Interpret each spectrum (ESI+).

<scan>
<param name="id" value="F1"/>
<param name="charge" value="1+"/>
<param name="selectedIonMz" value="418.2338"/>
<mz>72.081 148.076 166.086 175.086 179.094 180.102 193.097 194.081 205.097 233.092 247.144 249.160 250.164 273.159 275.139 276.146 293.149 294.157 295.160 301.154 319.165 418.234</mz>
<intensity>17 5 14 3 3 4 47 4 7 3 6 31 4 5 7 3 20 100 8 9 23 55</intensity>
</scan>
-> Level 4: C22H31N3O5 | [M+H]+. Retention 208 s.
Annotated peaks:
72.081 C4H10N+
148.076 C9H10NO+
166.086 C9H12NO2+
180.102 C10H14NO2+
193.097 C10H13N2O2+
205.097 C11H13N2O2+
247.144 C14H19N2O2+
249.160 C14H21N2O2+
273.159 C16H21N2O2+
275.139 C15H19N2O3+
293.149 C15H21N2O4+
294.157 C15H22N2O4+•
301.154 C17H21N2O3+
319.165 C17H23N2O4+ loss of C5H9NO
418.234 C22H32N3O5+ precursor

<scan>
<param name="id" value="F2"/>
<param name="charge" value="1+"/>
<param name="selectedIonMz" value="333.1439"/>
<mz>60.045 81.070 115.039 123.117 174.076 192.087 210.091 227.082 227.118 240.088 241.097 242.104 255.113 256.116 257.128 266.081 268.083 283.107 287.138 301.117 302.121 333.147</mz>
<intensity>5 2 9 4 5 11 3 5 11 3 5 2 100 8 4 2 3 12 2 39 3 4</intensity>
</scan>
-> Ion C17H21N2O5+, likely [M+H]+ of C17H20N2O5; structure open. Retention 209 s.
Annotated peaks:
60.045 C2H6NO+
115.039 C5H7O3+
174.076 C7H12NO4+
192.087 C7H14NO5+
227.082 C13H11N2O2+
227.118 C14H15N2O+
241.097 C14H13N2O2+ loss of C3H8O3
255.113 C15H15N2O2+ loss of C2H6O3
257.128 C15H17N2O2+ loss of C2H4O3
283.107 C16H15N2O3+ loss of CH6O2
301.117 C16H17N2O4+ loss of CH4O
333.147 C17H21N2O5+ precursor

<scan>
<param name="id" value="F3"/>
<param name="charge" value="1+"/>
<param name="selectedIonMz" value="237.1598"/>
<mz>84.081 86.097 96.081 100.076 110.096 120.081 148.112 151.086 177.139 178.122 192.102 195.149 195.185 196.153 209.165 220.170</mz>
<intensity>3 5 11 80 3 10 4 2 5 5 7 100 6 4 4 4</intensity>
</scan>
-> Best ion formula, uncertain: C13H21N2O2+. Retention 223 s.
Annotated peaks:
86.097 C5H12N+
96.081 C6H10N+
100.076 C5H10NO+
120.081 C8H10N+
177.139 C11H17N2+ loss of C2H4O2
178.122 C11H16NO+ loss of C2H5NO
192.102 C11H14NO2+ loss of C2H7N
195.149 C11H19N2O+ loss of C2H2O
209.165 C12H21N2O+ loss of CO

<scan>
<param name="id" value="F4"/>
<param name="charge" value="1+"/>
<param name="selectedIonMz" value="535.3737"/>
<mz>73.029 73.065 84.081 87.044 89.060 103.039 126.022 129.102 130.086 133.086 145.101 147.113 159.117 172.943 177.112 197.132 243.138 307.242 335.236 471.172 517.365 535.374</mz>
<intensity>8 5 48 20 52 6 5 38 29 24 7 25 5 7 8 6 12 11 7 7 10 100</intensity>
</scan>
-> Ion C30H51N2O6+, likely [M+H]+ of C30H50N2O6; structure open. Class: Steroids and steroid derivatives. Retention 234 s.
Candidates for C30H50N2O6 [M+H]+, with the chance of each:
0.12 CC(CCC(=O)NC(CCCCN)C(=O)O)C1CCC2C3C(=O)CC4CC(O)CCC4(C)C3CC(O)C12C (in silico)
0.88 none of these
Annotated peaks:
73.029 C3H5O2+
73.065 C4H9O+
84.081 C5H10N+
87.044 C4H7O2+
103.039 C4H7O3+
129.102 C6H13N2O+
130.086 C6H12NO2+
145.101 C11H13+
147.113 C6H15N2O2+
159.117 C12H15+
197.132 C15H17+
243.138 C16H19O2+
517.365 C30H49N2O5+ loss of H2O
535.374 C30H51N2O6+ precursor

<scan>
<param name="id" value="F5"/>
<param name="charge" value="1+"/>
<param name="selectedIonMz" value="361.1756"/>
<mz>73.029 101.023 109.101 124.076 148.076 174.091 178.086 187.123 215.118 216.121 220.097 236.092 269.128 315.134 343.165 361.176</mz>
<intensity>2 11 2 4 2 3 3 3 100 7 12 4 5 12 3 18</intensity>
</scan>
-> Ion C19H25N2O5+, likely [M+H]+ of C19H24N2O5; structure open. Retention 235 s.
Annotated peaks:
101.023 C4H5O3+
124.076 C7H10NO+
215.118 C13H15N2O+
220.097 C12H14NO3+
269.128 C16H17N2O2+ loss of C3H8O3
315.134 C17H19N2O4+ loss of C2H6O
361.176 C19H25N2O5+ precursor

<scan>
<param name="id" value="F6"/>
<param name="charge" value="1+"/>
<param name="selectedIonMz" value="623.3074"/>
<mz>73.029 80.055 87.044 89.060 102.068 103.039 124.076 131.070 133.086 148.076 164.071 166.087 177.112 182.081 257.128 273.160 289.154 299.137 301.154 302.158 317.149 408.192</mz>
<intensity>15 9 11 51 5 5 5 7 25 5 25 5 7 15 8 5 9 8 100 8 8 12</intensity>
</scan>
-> Ion C33H43N4O8+, likely [M+H]+ of C33H42N4O8; structure open. Class: Tetrapyrroles and derivatives. Retention 249 s.
Annotated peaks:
73.029 C3H5O2+
87.044 C4H7O2+
103.039 C4H7O3+
124.076 C7H10NO+
131.070 C6H11O3+
148.076 C9H10NO+
164.071 C9H10NO2+
166.087 C9H12NO2+
182.081 C9H12NO3+
257.128 C15H17N2O2+
273.160 C16H21N2O2+
289.154 C16H21N2O3+
301.154 C17H21N2O3+
317.149 C17H21N2O4+
408.192 C23H26N3O4+

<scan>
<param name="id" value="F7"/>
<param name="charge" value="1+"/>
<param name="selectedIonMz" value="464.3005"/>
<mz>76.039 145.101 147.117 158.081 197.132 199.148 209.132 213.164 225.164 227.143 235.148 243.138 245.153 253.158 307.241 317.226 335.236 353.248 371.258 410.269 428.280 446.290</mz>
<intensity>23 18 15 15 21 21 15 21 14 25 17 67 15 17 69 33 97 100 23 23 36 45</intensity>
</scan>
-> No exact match. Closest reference: 3-alpha-7-beta-12-keto, CC(CCC(=O)O)C1CCC2C3C(O)CC4CC(O)CCC4(C)C3CC(=O)C12C ([M+H]+ 407.2792), shifted by +57.0215 (+C2H3NO). (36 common, 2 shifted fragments) Ion C26H42NO6+, neutral C26H41NO6. Reads as a glycine residue added. Treat the relationship as a lead only. Retention 250 s.
Annotated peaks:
145.101 C11H13+
147.117 C11H15+
197.132 C15H17+
199.148 C15H19+
209.132 C16H17+
213.164 C16H21+
225.164 C17H21+
227.143 C16H19O+
243.138 C16H19O2+
245.153 C16H21O2+
253.158 C18H21O+
307.241 C23H31+
317.226 C24H29+
335.236 C24H31O+
353.248 C24H33O2+
371.258 C24H35O3+ loss of C2H7NO3
410.269 C26H36NO3+ loss of 3 H2O
428.280 C26H38NO4+ loss of 2 H2O
446.290 C26H40NO5+ loss of H2O

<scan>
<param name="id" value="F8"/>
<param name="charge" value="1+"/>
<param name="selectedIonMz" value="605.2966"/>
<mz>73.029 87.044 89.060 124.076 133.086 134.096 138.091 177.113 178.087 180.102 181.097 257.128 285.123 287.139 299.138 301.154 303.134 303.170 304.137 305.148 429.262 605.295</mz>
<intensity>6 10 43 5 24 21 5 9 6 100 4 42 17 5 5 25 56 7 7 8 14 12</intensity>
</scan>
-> Ion C33H41N4O7+, likely [M+H]+ of C33H40N4O7; structure open. Class: Tetrapyrroles and derivatives. Retention 253 s.
Annotated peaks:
73.029 C3H5O2+
87.044 C4H7O2+
124.076 C7H10NO+
134.096 C9H12N+
138.091 C8H12NO+
178.087 C10H12NO2+
180.102 C10H14NO2+
181.097 C9H13N2O2+
257.128 C15H17N2O2+
285.123 C16H17N2O3+
287.139 C16H19N2O3+
299.138 C17H19N2O3+
301.154 C17H21N2O3+
303.134 C16H19N2O4+
303.170 C17H23N2O3+
305.148 C16H21N2O4+
429.262 C24H35N3O4+•
605.295 C33H41N4O7+ precursor

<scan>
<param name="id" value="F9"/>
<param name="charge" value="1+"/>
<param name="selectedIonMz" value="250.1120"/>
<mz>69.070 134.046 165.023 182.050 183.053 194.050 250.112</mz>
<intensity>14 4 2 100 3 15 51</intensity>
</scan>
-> Composition C11H16N5S+; not identified further. Retention 256 s.
Annotated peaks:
69.070 C5H9+
182.050 C6H8N5S+ loss of C5H8
194.050 C7H8N5S+ loss of C4H8
250.112 C11H16N5S+ precursor

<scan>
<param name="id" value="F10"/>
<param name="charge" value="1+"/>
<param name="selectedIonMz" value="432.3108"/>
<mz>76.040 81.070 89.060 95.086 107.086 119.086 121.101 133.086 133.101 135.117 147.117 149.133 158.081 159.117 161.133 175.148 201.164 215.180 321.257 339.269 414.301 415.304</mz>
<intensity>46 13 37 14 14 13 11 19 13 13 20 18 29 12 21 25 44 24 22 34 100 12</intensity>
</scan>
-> Putatively Glycoursodeoxycholic acid (C26H43NO5, [M+H-H2O]+): CC(CCC(=O)NCC(=O)O)C1CCC2C3C(O)CC4CC(O)CCC4(C)C3CCC12C. Retention 259 s.
Annotated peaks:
76.040 C2H6NO2+
81.070 C6H9+
95.086 C7H11+
107.086 C8H11+
119.086 C9H11+
121.101 C9H13+
135.117 C10H15+
147.117 C11H15+
149.133 C11H17+
158.081 C7H12NO3+ (*C(C)CCC(=O)NCC(=O)O)
159.117 C12H15+
161.133 C12H17+
175.148 C13H19+
201.164 C15H21+
215.180 C16H23+
321.257 C24H33+
339.269 C24H35O+ loss of C2H7NO3
414.301 C26H40NO3+ loss of H2O

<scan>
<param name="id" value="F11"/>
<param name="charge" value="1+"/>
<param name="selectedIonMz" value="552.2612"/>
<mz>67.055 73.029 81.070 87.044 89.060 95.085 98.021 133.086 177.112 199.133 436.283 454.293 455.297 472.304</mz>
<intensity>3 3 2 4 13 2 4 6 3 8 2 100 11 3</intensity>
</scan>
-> Ion C26H43NNaO8S+, likely [M+Na]+ of C26H43NO8S; structure open. Class: Steroids and steroid derivatives. Retention 259 s.
Annotated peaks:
87.044 C4H7O2+
89.060 C4H9O2+
98.021 C2H5NNaO2+
199.133 C11H19O3+
454.293 C26H41NNaO4+ loss of H2O4S

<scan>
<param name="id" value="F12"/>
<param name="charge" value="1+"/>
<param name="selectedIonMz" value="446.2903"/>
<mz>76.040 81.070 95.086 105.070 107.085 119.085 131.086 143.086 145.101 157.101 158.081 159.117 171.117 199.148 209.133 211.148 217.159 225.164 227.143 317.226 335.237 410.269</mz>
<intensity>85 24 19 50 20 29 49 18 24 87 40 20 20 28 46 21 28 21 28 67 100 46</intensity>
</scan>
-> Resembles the [M+H-H2O]+ spectrum of glycocholic acid (CC(CCC(O)=NCC(=O)O)C1CCC2C3C(O)CC4CC(O)CCC4(C)C3CC(O)C12C, m/z 448.3057); the precursor differs by -H2. (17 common, 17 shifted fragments) Ion formula C26H40NO5+. Treat the relationship as a lead only. Retention 265 s.
Annotated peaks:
76.040 C2H6NO2+
81.070 C6H9+
95.086 C7H11+
105.070 C8H9+
107.085 C8H11+
119.085 C9H11+
131.086 C10H11+
143.086 C11H11+
145.101 C11H13+
157.101 C12H13+
158.081 C7H12NO3+
159.117 C12H15+
171.117 C13H15+
199.148 C15H19+
209.133 C16H17+
211.148 C16H19+
225.164 C17H21+
227.143 C16H19O+
317.226 C24H29+
335.237 C24H31O+
410.269 C26H36NO3+ loss of 2 H2O

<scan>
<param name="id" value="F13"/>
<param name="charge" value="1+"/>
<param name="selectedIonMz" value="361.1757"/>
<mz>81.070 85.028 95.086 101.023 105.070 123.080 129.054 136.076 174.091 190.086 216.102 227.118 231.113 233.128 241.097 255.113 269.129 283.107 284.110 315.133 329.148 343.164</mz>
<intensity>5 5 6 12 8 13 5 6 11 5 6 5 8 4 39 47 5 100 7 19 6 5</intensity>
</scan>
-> Ion C19H25N2O5+, likely [M+H]+ of C19H24N2O5; structure open. Retention 268 s.
Annotated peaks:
81.070 C6H9+
85.028 C4H5O2+
95.086 C7H11+
101.023 C4H5O3+
105.070 C8H9+
123.080 C8H11O+
129.054 C6H9O3+
136.076 C8H10NO+
174.091 C11H12NO+
190.086 C11H12NO2+
216.102 C13H14NO2+
227.118 C14H15N2O+
231.113 C13H15N2O2+
233.128 C13H17N2O2+
241.097 C14H13N2O2+
255.113 C15H15N2O2+
269.129 C16H17N2O2+ loss of C3H8O3
283.107 C16H15N2O3+ loss of C3H10O2
315.133 C17H19N2O4+ loss of C2H6O
329.148 C18H21N2O4+ loss of CH4O
343.164 C19H23N2O4+ loss of H2O

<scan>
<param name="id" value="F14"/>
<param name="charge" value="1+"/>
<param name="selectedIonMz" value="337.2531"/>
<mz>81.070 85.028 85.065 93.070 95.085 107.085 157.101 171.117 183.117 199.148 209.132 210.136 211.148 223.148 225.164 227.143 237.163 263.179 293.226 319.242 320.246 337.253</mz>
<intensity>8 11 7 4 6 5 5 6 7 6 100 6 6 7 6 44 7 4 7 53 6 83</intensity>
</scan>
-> Best ion formula, uncertain: C24H33O+. Retention 269 s.
Annotated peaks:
81.070 C6H9+
85.065 C5H9O+
93.070 C7H9+
95.085 C7H11+
107.085 C8H11+
157.101 C12H13+
171.117 C13H15+
183.117 C14H15+
199.148 C15H19+
209.132 C16H17+
211.148 C16H19+
223.148 C17H19+
225.164 C17H21+
227.143 C16H19O+
237.163 C18H21+
263.179 C20H23+ loss of C4H10O
293.226 C22H29+ loss of C2H4O
319.242 C24H31+ loss of H2O
337.253 C24H33O+ precursor

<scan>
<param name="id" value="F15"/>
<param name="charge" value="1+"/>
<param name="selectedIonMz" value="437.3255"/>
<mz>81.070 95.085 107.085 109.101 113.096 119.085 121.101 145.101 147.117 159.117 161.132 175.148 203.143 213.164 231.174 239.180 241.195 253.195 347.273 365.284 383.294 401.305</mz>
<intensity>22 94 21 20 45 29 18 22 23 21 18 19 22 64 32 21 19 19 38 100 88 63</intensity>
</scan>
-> Ion C26H45O5+, likely [M+H]+ of C26H44O5; structure open. Retention 269 s.
Annotated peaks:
81.070 C6H9+
95.085 C7H11+
107.085 C8H11+
109.101 C8H13+
113.096 C7H13O+
119.085 C9H11+
121.101 C9H13+
145.101 C11H13+
147.117 C11H15+
159.117 C12H15+
161.132 C12H17+
175.148 C13H19+
203.143 C14H19O+
213.164 C16H21+
231.174 C16H23O+
239.180 C18H23+
347.273 C26H35+ loss of H10O5
365.284 C26H37O+ loss of H8O4
383.294 C26H39O2+ loss of 3 H2O
401.305 C26H41O3+ loss of 2 H2O

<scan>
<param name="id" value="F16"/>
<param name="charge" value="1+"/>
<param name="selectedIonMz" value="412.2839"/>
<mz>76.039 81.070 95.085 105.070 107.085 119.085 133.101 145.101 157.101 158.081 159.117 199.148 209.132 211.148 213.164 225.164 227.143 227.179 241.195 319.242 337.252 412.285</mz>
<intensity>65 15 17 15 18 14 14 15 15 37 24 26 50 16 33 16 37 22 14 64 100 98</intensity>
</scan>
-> Composition C26H38NO3+; not identified further. Class: Steroids and steroid derivatives. Retention 269 s.
Annotated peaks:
76.039 C2H6NO2+
81.070 C6H9+
95.085 C7H11+
105.070 C8H9+
107.085 C8H11+
119.085 C9H11+
145.101 C11H13+
157.101 C12H13+
158.081 C7H12NO3+
159.117 C12H15+
199.148 C15H19+
209.132 C16H17+
211.148 C16H19+
213.164 C16H21+
225.164 C17H21+
227.143 C16H19O+
227.179 C17H23+
241.195 C18H25+
319.242 C24H31+ loss of C2H7NO3
337.252 C24H33O+ loss of C2H5NO2
412.285 C26H38NO3+ precursor

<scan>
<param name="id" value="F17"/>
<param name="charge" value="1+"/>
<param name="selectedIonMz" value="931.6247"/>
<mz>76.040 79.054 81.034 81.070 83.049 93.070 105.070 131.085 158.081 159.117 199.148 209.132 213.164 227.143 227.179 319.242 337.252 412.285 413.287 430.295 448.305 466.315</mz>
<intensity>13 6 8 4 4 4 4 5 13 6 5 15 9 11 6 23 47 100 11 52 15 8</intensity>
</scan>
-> Composition C52H87N2O12+; not identified further. Class: Steroids and steroid derivatives. Retention 270 s.
Candidates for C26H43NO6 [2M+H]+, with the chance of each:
0.30 glycocholic acid, CC(CCC(=O)NCC(=O)O)C1CCC2C3C(O)CC4CC(O)CCC4(C)C3CC(O)C12C
0.08 CC(CCC(=O)NCC(=O)O)C1CCC2C3(O)CCC4CC(O)CCC4(C)C3CC(O)C12C
0.05 glycohyocholic acid, CC(CCC(=O)NCC(=O)O)C1CCC2C3C(O)C(O)C4CC(O)CCC4(C)C3CCC12C
0.57 none of these
Annotated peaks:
76.040 C2H6NO2+
79.054 C6H7+
81.034 C5H5O+
81.070 C6H9+
83.049 C5H7O+
93.070 C7H9+
105.070 C8H9+
131.085 C10H11+
158.081 C7H12NO3+
159.117 C12H15+
199.148 C15H19+
209.132 C16H17+
213.164 C16H21+
227.143 C16H19O+
227.179 C17H23+
319.242 C24H31+
337.252 C24H33O+
412.285 C26H38NO3+
430.295 C26H40NO4+
448.305 C26H42NO5+
466.315 C26H44NO6+

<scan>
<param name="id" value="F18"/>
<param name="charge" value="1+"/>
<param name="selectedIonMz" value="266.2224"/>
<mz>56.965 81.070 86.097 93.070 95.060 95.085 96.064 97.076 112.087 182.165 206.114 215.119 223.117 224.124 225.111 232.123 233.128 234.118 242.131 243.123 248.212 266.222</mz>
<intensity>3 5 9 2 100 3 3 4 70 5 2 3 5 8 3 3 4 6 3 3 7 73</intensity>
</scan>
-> Ion C15H28N3O+, likely [M+H]+ of C15H27N3O; structure open. Class: Fatty Acyls. Retention 274 s.
Annotated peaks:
81.070 C6H9+
86.097 C5H12N+
95.060 C5H7N2+
112.087 C5H10N3+
182.165 C10H20N3+ loss of C5H8O
248.212 C15H26N3+ loss of H2O
266.222 C15H28N3O+ precursor

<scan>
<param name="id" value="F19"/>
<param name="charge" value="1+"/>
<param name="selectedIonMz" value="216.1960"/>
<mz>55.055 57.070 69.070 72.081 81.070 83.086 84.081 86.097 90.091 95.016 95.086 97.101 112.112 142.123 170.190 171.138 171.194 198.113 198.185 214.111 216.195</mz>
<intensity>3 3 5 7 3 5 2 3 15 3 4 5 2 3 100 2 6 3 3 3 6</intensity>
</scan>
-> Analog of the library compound (CCC=CCCCNC(C(=O)O)C(C)C); mass difference +2.0157, +H2. (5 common, 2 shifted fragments) So [M+H]+ of C12H25NO2. The scaffold is a hypothesis. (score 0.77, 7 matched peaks). Retention 274 s.
Annotated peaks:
55.055 C4H7+
57.070 C4H9+
69.070 C5H9+
72.081 C4H10N+
84.081 C5H10N+
86.097 C5H12N+
95.086 C7H11+
97.101 C7H13+
170.190 C11H24N+ loss of CH2O2
216.195 C12H26NO2+ precursor

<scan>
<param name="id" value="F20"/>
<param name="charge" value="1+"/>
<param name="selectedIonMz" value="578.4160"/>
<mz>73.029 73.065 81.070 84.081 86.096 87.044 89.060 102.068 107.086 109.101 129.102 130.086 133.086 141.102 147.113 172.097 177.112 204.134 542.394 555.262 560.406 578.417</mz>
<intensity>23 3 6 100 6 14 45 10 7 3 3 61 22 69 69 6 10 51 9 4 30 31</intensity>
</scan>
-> Ion C32H56N3O6+, likely [M+H]+ of C32H55N3O6; structure open. Class: Steroids and steroid derivatives. Retention 275 s.
Candidates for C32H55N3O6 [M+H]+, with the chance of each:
0.10 CC(CCC(=O)NCC(=O)O)C1CCC2C3C(O)CC4CC(NC(CCCCN)C(=O)O)CCC4(C)C3CCC12C
0.06 CC(CCC(=O)NCC(=O)O)C1CCC2C3C(O)CC4CC(NCCCCC(N)C(=O)O)CCC4(C)C3CCC12C
0.03 CC(CCC(=O)NCC(=O)NC(CCCCN)C(=O)O)C1CCC2C3CC(O)C4CC(O)CCC4(C)C3CCC12C (in silico)
0.81 none of these
Annotated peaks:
73.029 C3H5O2+
81.070 C6H9+
84.081 C5H10N+
86.096 C5H12N+
87.044 C4H7O2+
107.086 C8H11+
130.086 C6H12NO2+
141.102 C7H13N2O+
147.113 C6H15N2O2+
172.097 C8H14NO3+
204.134 C8H18N3O3+
542.394 C32H52N3O4+ loss of 2 H2O
560.406 C32H54N3O5+ loss of H2O
578.417 C32H56N3O6+ precursor

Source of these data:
Species: Homo sapiens
MS platform: Q Exactive
Study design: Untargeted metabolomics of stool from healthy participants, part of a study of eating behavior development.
Method: C18 RP-UHPLC, Q Exactive, positive mode
Clinical group: healthy
Material: stool
Extract: ethanol-water (9:1)
Title: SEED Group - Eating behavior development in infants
Tags: Metabolomics
